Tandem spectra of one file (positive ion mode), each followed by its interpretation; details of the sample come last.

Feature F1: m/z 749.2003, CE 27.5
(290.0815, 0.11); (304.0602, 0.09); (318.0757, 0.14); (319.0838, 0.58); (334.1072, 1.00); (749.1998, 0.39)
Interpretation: Formula only (level 4): C26H41N2O21P, [M+H]+.
Peak formulas, by exact mass: m/z 290.0815 C18H12NO3+; m/z 304.0602 C18H10NO4+; m/z 318.0757 C19H12NO4+; m/z 319.0838 C15H16N2O4P+; m/z 334.1072 C20H16NO4+; m/z 749.1998 precursor

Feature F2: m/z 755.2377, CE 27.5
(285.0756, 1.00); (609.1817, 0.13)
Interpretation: C34H43O19+; most likely C34H42O19 as [M+H]+. No structure assigned. Likely class: Flavonoids. Confidence 0.99.
Chance of each structure for C34H42O19 [M+H]+: 0.13 COc1ccc(-c2cc(=O)c3c(O)cc(OC4OC(COC5OC(C)C(O)C(O)C5O)C(O)C(O)C4OC4OC(CO)C(O)C(O)C4O)cc3o2)cc1; 0.87 something else
Peak formulas, by exact mass: m/z 285.0756 C16H13O5+; m/z 609.1817 C28H33O15+

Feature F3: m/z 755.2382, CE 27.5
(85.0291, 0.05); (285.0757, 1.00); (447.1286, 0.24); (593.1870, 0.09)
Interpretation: C34H43O19+; most likely C34H42O19 as [M+H]+. No structure assigned. Likely class: Flavonoids. Confidence 0.99.
Chance of each structure for C34H42O19 [M+H]+: 0.13 COc1ccc(-c2cc(=O)c3c(O)cc(OC4OC(COC5OC(C)C(O)C(O)C5O)C(O)C(O)C4OC4OC(CO)C(O)C(O)C4O)cc3o2)cc1; 0.87 something else
Peak formulas, by exact mass: m/z 85.0291 C4H5O2+; m/z 285.0757 C16H13O5+; m/z 447.1286 C22H23O10+; m/z 593.1870 C28H33O14+

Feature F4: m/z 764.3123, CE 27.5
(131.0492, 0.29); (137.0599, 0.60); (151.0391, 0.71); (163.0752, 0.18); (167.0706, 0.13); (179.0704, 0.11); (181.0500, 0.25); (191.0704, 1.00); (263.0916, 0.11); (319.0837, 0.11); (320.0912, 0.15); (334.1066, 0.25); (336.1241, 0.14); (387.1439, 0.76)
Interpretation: Composition C37H50NO16+; not identified further. Likely class: Lignan glycosides. Confidence 1.00.
Peak formulas, by exact mass: m/z 131.0492 C9H7O+; m/z 137.0599 C8H9O2+; m/z 151.0391 C8H7O3+; m/z 163.0752 C10H11O2+; m/z 167.0706 C9H11O3+; m/z 179.0704 C10H11O3+; m/z 181.0500 C9H9O4+; m/z 191.0704 C11H11O3+; m/z 263.0916 C14H15O5+; m/z 319.0837 C19H13NO4+•; m/z 320.0912 C19H14NO4+; m/z 334.1066 C20H16NO4+; m/z 336.1241 C20H18NO4+; m/z 387.1439 C21H23O7+

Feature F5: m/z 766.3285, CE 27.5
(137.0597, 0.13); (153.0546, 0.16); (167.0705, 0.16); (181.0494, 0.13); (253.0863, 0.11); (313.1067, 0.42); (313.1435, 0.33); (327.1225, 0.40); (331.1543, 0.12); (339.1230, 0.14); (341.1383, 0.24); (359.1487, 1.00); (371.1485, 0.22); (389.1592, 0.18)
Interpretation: C37H52NO16+; most likely C37H48O16 as [M+NH4]+. No structure assigned. Likely class: 2-arylbenzofuran flavonoids. Confidence 0.99.
Peak formulas, by exact mass: m/z 137.0597 C8H9O2+; m/z 153.0546 C8H9O3+; m/z 167.0705 C9H11O3+; m/z 181.0494 C9H9O4+; m/z 253.0863 C16H13O3+; m/z 313.1067 C18H17O5+; m/z 313.1435 C19H21O4+; m/z 327.1225 C19H19O5+; m/z 331.1543 C19H23O5+; m/z 339.1230 C20H19O5+; m/z 341.1383 C20H21O5+; m/z 359.1487 C20H23O6+; m/z 371.1485 C21H23O6+; m/z 389.1592 C21H25O7+

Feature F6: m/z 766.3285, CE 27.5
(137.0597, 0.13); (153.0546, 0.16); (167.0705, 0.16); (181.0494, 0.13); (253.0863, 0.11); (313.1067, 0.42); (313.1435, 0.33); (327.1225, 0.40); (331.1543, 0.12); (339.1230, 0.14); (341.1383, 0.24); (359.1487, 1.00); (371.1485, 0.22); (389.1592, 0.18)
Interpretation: C37H52NO16+; most likely C37H48O16 as [M+NH4]+. No structure assigned. Confidence 0.99.
Peak formulas, by exact mass: m/z 137.0597 C8H9O2+; m/z 153.0546 C8H9O3+; m/z 167.0705 C9H11O3+; m/z 181.0494 C9H9O4+; m/z 253.0863 C16H13O3+; m/z 313.1067 C18H17O5+; m/z 313.1435 C19H21O4+; m/z 327.1225 C19H19O5+; m/z 331.1543 C19H23O5+; m/z 339.1230 C20H19O5+; m/z 341.1383 C20H21O5+; m/z 359.1487 C20H23O6+; m/z 371.1485 C21H23O6+; m/z 389.1592 C21H25O7+

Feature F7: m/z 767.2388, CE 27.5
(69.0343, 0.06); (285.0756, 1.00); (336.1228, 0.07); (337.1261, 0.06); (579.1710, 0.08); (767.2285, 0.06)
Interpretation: C35H43O19+; most likely C35H42O19 as [M+H]+. No structure assigned. Likely class: Flavonoids. Confidence 0.97.
Peak formulas, by exact mass: m/z 69.0343 C4H5O+; m/z 285.0756 C16H13O5+; m/z 579.1710 C27H31O14+

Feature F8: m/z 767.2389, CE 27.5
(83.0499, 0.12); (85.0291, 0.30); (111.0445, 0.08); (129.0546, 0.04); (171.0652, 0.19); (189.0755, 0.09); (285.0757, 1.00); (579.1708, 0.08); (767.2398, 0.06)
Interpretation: C35H43O19+; most likely C35H42O19 as [M+H]+. No structure assigned. Likely class: Flavonoids. Confidence 0.98.
Peak formulas, by exact mass: m/z 83.0499 C5H7O+; m/z 85.0291 C4H5O2+; m/z 111.0445 C6H7O2+; m/z 129.0546 C6H9O3+; m/z 171.0652 C8H11O4+; m/z 189.0755 C8H13O5+; m/z 285.0757 C16H13O5+; m/z 579.1708 C27H31O14+; m/z 767.2398 precursor

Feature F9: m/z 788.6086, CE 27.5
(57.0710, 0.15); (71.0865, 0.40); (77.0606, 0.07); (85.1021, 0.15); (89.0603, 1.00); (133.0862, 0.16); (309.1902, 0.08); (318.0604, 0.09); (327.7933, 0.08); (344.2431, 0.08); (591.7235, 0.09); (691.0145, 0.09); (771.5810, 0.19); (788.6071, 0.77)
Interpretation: C40H86NO13+; most likely C40H82O13 as [M+NH4]+. No structure assigned. Confidence 0.93.
Chance of each structure for C40H82O13 [M+NH4]+: 0.48 CCCCCCCCCCCCCCCCOCCOCCOCCOCCOCCOCCOCCOCCOCCOCCOCCOCCO; 0.03 CCCCCCCCCCCCC(CC)COCCOCCOCCOCCOCCOCCOCCOCCOCCOCCOCCOCCO; 0.49 something else
Peak formulas, by exact mass: m/z 71.0865 C5H11+; m/z 77.0606 C3H9O2+; m/z 85.1021 C6H13+; m/z 89.0603 C4H9O2+; m/z 133.0862 C6H13O3+; m/z 309.1902 C14H29O7+; m/z 344.2431 C18H34NO5+; m/z 771.5810 C40H83O13+ (NH3 lost); m/z 788.6071 precursor

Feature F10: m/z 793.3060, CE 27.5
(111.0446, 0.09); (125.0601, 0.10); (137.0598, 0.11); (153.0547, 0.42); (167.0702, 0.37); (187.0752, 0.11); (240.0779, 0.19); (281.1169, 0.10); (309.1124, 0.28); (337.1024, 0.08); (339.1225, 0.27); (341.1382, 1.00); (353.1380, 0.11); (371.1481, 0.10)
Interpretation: Composition C42H49O15+; not identified further. Confidence 0.94.
Peak formulas, by exact mass: m/z 111.0446 C6H7O2+; m/z 125.0601 C7H9O2+; m/z 137.0598 C8H9O2+; m/z 153.0547 C8H9O3+; m/z 167.0702 C9H11O3+; m/z 187.0752 C12H11O2+; m/z 240.0779 C15H12O3+•; m/z 281.1169 C18H17O3+; m/z 309.1124 C19H17O4+; m/z 339.1225 C20H19O5+; m/z 341.1382 C20H21O5+; m/z 353.1380 C21H21O5+; m/z 371.1481 C21H23O6+

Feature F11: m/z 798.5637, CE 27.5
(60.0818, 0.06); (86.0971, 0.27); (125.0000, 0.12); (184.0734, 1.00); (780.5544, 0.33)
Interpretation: [M+H]+ of PC 36:4;O, C44H80NO9P. Confidence 0.92.
Peak formulas, by exact mass: m/z 60.0818 C3H10N+; m/z 86.0971 C5H12N+; m/z 125.0000 C2H6O4P+; m/z 184.0734 C5H15NO4P+; m/z 780.5544 C44H79NO8P+ (H2O lost)

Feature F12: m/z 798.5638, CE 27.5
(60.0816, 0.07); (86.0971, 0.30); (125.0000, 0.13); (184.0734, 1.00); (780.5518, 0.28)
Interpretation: [M+H]+ of PC 36:4;O, C44H80NO9P. Confidence 0.91.
Peak formulas, by exact mass: m/z 60.0816 C3H10N+; m/z 86.0971 C5H12N+; m/z 125.0000 C2H6O4P+; m/z 184.0734 C5H15NO4P+; m/z 780.5518 C44H79NO8P+ (H2O lost)

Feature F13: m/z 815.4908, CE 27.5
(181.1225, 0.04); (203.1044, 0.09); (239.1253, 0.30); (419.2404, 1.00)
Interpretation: Composition C44H72NaO12+; not identified further. Confidence 0.97.
Peak formulas, by exact mass: m/z 181.1225 C11H17O2+; m/z 203.1044 C11H16NaO2+; m/z 239.1253 C11H20NaO4+; m/z 419.2404 C22H36NaO6+

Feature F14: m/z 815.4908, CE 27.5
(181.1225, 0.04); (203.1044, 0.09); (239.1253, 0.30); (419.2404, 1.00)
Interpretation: Composition C44H72NaO12+; not identified further. Confidence 0.97.
Peak formulas, by exact mass: m/z 181.1225 C11H17O2+; m/z 203.1044 C11H16NaO2+; m/z 239.1253 C11H20NaO4+; m/z 419.2404 C22H36NaO6+

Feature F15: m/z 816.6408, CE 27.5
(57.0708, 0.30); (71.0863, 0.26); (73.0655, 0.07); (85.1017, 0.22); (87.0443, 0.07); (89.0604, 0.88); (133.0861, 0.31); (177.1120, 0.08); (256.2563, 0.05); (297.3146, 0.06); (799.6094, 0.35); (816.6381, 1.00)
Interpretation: C42H90NO13+; most likely C42H86O13 as [M+NH4]+. No structure assigned. Likely class: Organooxygen compounds. Confidence 0.95.
Chance of each structure for C42H86O13 [M+NH4]+: 0.49 CCCCCCCCCCCCCCCCCCOCCOCCOCCOCCOCCOCCOCCOCCOCCOCCOCCOCCO; 0.51 something else
Peak formulas, by exact mass: m/z 57.0708 C4H9+; m/z 71.0863 C5H11+; m/z 73.0655 C4H9O+; m/z 85.1017 C6H13+; m/z 87.0443 C4H7O2+; m/z 89.0604 C4H9O2+; m/z 133.0861 C6H13O3+; m/z 177.1120 C8H17O4+; m/z 297.3146 C20H41O+; m/z 816.6381 precursor

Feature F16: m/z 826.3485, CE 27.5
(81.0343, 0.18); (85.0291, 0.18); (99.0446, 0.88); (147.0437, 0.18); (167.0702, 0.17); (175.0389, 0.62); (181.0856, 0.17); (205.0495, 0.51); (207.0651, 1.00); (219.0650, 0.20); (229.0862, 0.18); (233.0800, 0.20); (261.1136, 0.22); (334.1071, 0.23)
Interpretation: Composition C39H56NO18+; not identified further. Confidence 0.94.
Peak formulas, by exact mass: m/z 81.0343 C5H5O+; m/z 85.0291 C4H5O2+; m/z 99.0446 C5H7O2+; m/z 147.0437 C9H7O2+; m/z 167.0702 C9H11O3+; m/z 175.0389 C10H7O3+; m/z 181.0856 C10H13O3+; m/z 205.0495 C11H9O4+; m/z 207.0651 C11H11O4+; m/z 219.0650 C12H11O4+; m/z 229.0862 C14H13O3+; m/z 334.1071 C20H16NO4+

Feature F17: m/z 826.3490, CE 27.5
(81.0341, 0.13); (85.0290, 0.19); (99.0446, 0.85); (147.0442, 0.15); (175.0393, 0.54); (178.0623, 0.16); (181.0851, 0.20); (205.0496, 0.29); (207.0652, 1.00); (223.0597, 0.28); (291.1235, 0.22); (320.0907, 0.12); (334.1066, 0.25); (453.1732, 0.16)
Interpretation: Composition C39H56NO18+; not identified further. Confidence 0.94.
Peak formulas, by exact mass: m/z 81.0341 C5H5O+; m/z 85.0290 C4H5O2+; m/z 99.0446 C5H7O2+; m/z 147.0442 C9H7O2+; m/z 175.0393 C10H7O3+; m/z 178.0623 C10H10O3+•; m/z 205.0496 C11H9O4+; m/z 207.0652 C11H11O4+; m/z 223.0597 C11H11O5+; m/z 291.1235 C16H19O5+; m/z 320.0907 C19H14NO4+; m/z 334.1066 C20H16NO4+; m/z 453.1732 C32H23NO2+•

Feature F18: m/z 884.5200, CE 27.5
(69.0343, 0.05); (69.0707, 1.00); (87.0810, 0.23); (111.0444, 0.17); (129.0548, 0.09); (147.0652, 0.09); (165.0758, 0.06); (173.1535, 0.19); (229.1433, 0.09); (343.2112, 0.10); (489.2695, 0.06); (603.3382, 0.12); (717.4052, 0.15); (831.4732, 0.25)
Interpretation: C42H78NO18+; most likely C42H74O18 as [M+NH4]+. No structure assigned. Likely class: Peptidomimetics. Confidence 0.96.
Chance of each structure for C42H74O18 [M+NH4]+: 0.23 CCC(C)C(O)C(=O)OC(C(=O)OC(C(=O)OCC(O)C(O)C(O)C(O)COC(=O)C(OC(=O)C(OC(=O)C(O)C(C)CC)C(C)CC)C(C)CC)C(C)CC)C(C)CC; 0.08 CCC(C)C(O)C(=O)OC(C(=O)OC(C(=O)OC(C(=O)OC(C(=O)OC(C(=O)OCC(O)C(O)C(O)C(O)CO)C(C)CC)C(C)CC)C(C)CC)C(C)CC)C(C)CC (in silico); 0.69 something else
Peak formulas, by exact mass: m/z 69.0343 C4H5O+; m/z 69.0707 C5H9+; m/z 87.0810 C5H11O+; m/z 111.0444 C6H7O2+; m/z 129.0548 C6H9O3+; m/z 147.0652 C6H11O4+; m/z 165.0758 C6H13O5+; m/z 173.1535 C10H21O2+; m/z 229.1433 C12H21O4+; m/z 343.2112 C18H31O6+; m/z 489.2695 C24H41O10+; m/z 603.3382 C30H51O12+; m/z 831.4732 C42H71O16+ (2 H2O + NH3 lost)

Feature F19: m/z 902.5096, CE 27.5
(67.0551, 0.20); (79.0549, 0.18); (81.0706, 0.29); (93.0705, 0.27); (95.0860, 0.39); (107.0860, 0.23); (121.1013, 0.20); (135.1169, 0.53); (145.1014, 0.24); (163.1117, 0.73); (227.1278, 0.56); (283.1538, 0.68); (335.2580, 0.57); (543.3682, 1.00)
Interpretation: C45H76NO17+; most likely C45H72O17 as [M+NH4]+. No structure assigned. Confidence 0.92.
Peak formulas, by exact mass: m/z 67.0551 C5H7+; m/z 79.0549 C6H7+; m/z 81.0706 C6H9+; m/z 93.0705 C7H9+; m/z 95.0860 C7H11+; m/z 107.0860 C8H11+; m/z 121.1013 C9H13+; m/z 135.1169 C10H15+; m/z 145.1014 C11H13+; m/z 163.1117 C11H15O+; m/z 227.1278 C12H19O4+; m/z 283.1538 C15H23O5+; m/z 335.2580 C21H35O3+; m/z 543.3682 C33H51O6+

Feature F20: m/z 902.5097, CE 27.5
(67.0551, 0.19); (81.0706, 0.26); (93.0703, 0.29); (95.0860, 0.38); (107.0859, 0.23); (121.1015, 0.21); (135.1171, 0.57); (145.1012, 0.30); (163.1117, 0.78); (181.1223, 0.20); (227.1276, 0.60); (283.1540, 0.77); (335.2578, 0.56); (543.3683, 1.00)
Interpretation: C45H76NO17+; most likely C45H72O17 as [M+NH4]+. No structure assigned. Confidence 0.91.
Peak formulas, by exact mass: m/z 67.0551 C5H7+; m/z 81.0706 C6H9+; m/z 93.0703 C7H9+; m/z 95.0860 C7H11+; m/z 107.0859 C8H11+; m/z 121.1015 C9H13+; m/z 135.1171 C10H15+; m/z 145.1012 C11H13+; m/z 163.1117 C11H15O+; m/z 181.1223 C11H17O2+; m/z 227.1276 C12H19O4+; m/z 283.1540 C15H23O5+; m/z 335.2578 C21H35O3+; m/z 543.3683 C33H51O6+

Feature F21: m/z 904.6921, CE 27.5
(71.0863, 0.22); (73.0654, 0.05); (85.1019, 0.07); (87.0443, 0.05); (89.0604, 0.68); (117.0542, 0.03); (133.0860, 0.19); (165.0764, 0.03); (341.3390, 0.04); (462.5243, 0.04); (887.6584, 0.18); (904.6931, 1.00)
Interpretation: C46H98NO15+; most likely C46H94O15 as [M+NH4]+. No structure assigned. Likely class: Organooxygen compounds. Confidence 0.91.
Chance of each structure for C46H94O15 [M+NH4]+: 0.49 CCCCCCCCCCCCCCCCCCOCCOCCOCCOCCOCCOCCOCCOCCOCCOCCOCCOCCOCCOCCO; 0.51 something else
Peak formulas, by exact mass: m/z 71.0863 C5H11+; m/z 73.0654 C4H9O+; m/z 85.1019 C6H13+; m/z 87.0443 C4H7O2+; m/z 89.0604 C4H9O2+; m/z 117.0542 C5H9O3+; m/z 133.0860 C6H13O3+; m/z 165.0764 C6H13O5+; m/z 904.6931 precursor

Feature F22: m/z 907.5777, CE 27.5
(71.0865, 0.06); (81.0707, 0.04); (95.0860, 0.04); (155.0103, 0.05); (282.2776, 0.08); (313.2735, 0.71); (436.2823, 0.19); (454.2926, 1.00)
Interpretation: Composition C42H89N2O14P2+; not identified further. Likely class: Glycerophospholipids. Confidence 0.99.
Peak formulas, by exact mass: m/z 71.0865 C5H11+; m/z 81.0707 C6H9+; m/z 95.0860 C7H11+; m/z 155.0103 C3H8O5P+; m/z 313.2735 C19H37O3+; m/z 436.2823 C21H43NO6P+; m/z 454.2926 C21H45NO7P+

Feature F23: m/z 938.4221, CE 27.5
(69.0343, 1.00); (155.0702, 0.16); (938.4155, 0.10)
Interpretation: C42H68NO22+; most likely C42H64O22 as [M+NH4]+. No structure assigned. Likely class: Carboxylic acids and derivatives. Confidence 0.91.
Chance of each structure for C42H64O22 [M+NH4]+: 0.22 CC(=O)OC(C)CC(=O)OC(C)CC(=O)OC(C)CC(=O)OC(C)CC(=O)OC(C)CC(=O)OC(C)CC(=O)OC(C)CC(=O)OC(C)CC(=O)OC(C)CC(=O)OC(C)CC(=O)O (in silico); 0.78 something else
Peak formulas, by exact mass: m/z 69.0343 C4H5O+; m/z 155.0702 C8H11O3+; m/z 938.4155 precursor

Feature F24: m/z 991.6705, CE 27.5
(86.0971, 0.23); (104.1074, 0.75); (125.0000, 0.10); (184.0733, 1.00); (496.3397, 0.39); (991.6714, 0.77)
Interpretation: Composition C48H101N2O14P2+; not identified further. Likely class: Glycerophospholipids. Confidence 0.98.
Peak formulas, by exact mass: m/z 86.0971 C5H12N+; m/z 104.1074 C5H14NO+; m/z 125.0000 C2H6O4P+; m/z 184.0733 C5H15NO4P+; m/z 496.3397 C24H51NO7P+; m/z 991.6714 precursor

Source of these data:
Source given for the study: Coptis chinensis
Acquired on: Q Exactive
Title: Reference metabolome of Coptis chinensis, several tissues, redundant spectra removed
